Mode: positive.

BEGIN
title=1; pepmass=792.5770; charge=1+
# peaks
184.079: 213
229.051: 161
285.243: 137 C17H33O3+
299.256: 136
308.939: 190
315.167: 137 C15H25NO6+•
353.312: 139
369.339: 222 C26H43N+•
465.273: 159
481.206: 150
519.237: 163
603.537: 1000 C39H71O4+
604.537: 691
605.549: 201 C39H73O4+
606.510: 222 C37H68NO5+
708.356: 208
735.471: 136
756.208: 134
END
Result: Precursor ion composition C42H83NO10P+; no structure assigned. Observed at 482 s.

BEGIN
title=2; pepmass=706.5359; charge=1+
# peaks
235.245: 51
313.274: 48 C19H37O3+
328.288: 47
341.305: 52 C21H41O3+
343.182: 48
365.358: 101
366.365: 48
380.243: 62 C21H34NO5+
462.361: 48
537.486: 188 C34H65O4+
538.492: 85
563.516: 45 C33H72O4P+
565.522: 1000
566.521: 504
567.521: 70
589.520: 49
704.627: 44
706.537: 48 C38H77NO8P+ (precursor)
END
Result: [M+H]+ of PE 33:0, C38H76NO8P (rule-based lipid annotation). Observed at 557 s.

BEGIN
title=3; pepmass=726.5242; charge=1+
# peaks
210.198: 69
211.202: 69
311.199: 77
313.325: 89
364.359: 148 C24H46NO+
365.360: 120
386.349: 78
403.330: 74
537.484: 1000
538.489: 396
551.508: 137
565.526: 93
587.502: 76
604.539: 97
625.525: 105
627.520: 73 C37H71O7+ (loss of H6NO3P)
678.475: 70
687.483: 99
END
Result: Level 3: PG 31:0 | C37H73O10P | [M+NH4]+. Observed at 558 s.

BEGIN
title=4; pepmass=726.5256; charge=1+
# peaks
173.136: 59
241.079: 56
254.197: 59
299.260: 152 C21H33N+•
311.227: 52
312.322: 86
313.265: 78
328.317: 60
359.053: 62
364.356: 52 C24H46NO+
382.338: 70
537.485: 1000 C34H65O4+
538.491: 232
556.338: 94
598.521: 55
659.587: 62
684.457: 58
689.306: 53
END
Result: PG 31:0, C37H73O10P, [M+NH4]+; phosphatidylglycerol (or its isomer BMP) by its class-specific fragments. Observed at 606 s.

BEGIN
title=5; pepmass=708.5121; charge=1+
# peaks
188.150: 74
272.972: 56
327.079: 79
337.314: 56
391.382: 107
439.200: 181
453.217: 342
454.228: 86
537.490: 221 C34H65O4+
565.344: 651 C28H50N2NaO8+
565.531: 80 C35H69N2O3+
566.343: 258 C27H49N3NaO8+
579.351: 214
580.382: 73 C30H55NNaO8+
690.474: 86
691.484: 1000 C37H68N2NaO8+ (loss of NH3)
692.495: 349 C37H69N2NaO8+•
693.492: 147 C36H68N3NaO8+•
END
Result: C37H71N3NaO8+ fits the precursor and fragments; [M+Na]+ of C37H71N3O8. Structure not assigned. Observed at 633 s.

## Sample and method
Acquired on: maXis
Method: C18 reversed phase, ESI, maXis Q-TOF
Run type: blank
Study: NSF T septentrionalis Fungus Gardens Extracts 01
